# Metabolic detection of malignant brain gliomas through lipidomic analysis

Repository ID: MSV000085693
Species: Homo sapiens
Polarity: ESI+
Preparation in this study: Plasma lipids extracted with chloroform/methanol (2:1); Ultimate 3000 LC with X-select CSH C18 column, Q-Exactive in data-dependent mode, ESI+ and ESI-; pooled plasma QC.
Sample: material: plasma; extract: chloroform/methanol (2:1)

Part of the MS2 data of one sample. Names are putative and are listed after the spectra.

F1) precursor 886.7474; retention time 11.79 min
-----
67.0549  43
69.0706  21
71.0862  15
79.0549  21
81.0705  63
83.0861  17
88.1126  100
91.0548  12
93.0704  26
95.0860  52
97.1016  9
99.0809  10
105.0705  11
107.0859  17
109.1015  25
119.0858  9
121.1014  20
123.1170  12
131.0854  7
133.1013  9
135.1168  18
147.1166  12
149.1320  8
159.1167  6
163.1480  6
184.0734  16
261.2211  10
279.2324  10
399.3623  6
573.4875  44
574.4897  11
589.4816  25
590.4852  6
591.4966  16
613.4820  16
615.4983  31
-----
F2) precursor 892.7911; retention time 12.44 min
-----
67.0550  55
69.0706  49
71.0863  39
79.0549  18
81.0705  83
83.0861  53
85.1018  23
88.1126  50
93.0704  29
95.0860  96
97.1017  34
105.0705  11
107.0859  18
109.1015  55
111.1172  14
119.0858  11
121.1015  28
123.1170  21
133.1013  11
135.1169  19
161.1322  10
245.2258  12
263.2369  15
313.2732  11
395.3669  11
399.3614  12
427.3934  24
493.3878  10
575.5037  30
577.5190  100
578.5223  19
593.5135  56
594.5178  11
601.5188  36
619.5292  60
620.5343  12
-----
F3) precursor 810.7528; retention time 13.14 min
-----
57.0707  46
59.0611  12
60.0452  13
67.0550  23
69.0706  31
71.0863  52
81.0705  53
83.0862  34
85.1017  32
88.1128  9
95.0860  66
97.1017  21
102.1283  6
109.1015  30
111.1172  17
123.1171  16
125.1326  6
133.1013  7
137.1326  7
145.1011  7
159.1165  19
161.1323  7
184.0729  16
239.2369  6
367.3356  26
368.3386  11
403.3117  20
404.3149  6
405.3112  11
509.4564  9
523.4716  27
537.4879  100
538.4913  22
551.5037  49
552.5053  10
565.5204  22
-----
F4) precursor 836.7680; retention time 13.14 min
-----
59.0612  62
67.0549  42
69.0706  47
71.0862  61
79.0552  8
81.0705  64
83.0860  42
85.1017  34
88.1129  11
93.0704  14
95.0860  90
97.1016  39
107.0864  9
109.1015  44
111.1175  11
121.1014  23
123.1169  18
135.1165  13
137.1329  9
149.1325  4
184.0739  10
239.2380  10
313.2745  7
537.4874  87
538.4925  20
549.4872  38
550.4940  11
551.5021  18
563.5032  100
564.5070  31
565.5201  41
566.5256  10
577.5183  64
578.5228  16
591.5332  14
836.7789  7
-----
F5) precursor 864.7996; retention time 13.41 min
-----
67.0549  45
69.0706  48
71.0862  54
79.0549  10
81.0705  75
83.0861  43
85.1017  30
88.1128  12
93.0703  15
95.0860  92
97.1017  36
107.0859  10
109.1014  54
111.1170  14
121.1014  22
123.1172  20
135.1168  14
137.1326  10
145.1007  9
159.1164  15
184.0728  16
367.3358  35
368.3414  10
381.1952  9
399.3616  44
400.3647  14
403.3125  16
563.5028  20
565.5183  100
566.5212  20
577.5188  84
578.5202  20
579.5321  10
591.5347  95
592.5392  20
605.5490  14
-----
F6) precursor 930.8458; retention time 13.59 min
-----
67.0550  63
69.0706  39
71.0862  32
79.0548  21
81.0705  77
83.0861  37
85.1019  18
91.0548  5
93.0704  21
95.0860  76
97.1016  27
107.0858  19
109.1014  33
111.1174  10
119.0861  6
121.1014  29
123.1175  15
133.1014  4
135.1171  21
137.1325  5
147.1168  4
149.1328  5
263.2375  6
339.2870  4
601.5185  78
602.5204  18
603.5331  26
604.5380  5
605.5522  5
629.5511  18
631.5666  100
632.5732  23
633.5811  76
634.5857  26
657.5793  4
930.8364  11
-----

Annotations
F1 (886.7474): Composition C55H100NO7+; not identified further.
F2 (892.7911): Composition C55H106NO7+; not identified further.
F3 (810.7528): Composition C50H100NO6+; not identified further. Class: Glycerolipids.
F4 (836.7680): Composition C52H102NO6+; not identified further.
F5 (864.7996): Composition C54H106NO6+; not identified further. Class: Glycerolipids.
F6 (930.8458): [M+NH4]+ of TG 56:3, C59H108O6 (rule-based lipid annotation). Sum composition; the individual chains are not resolved.
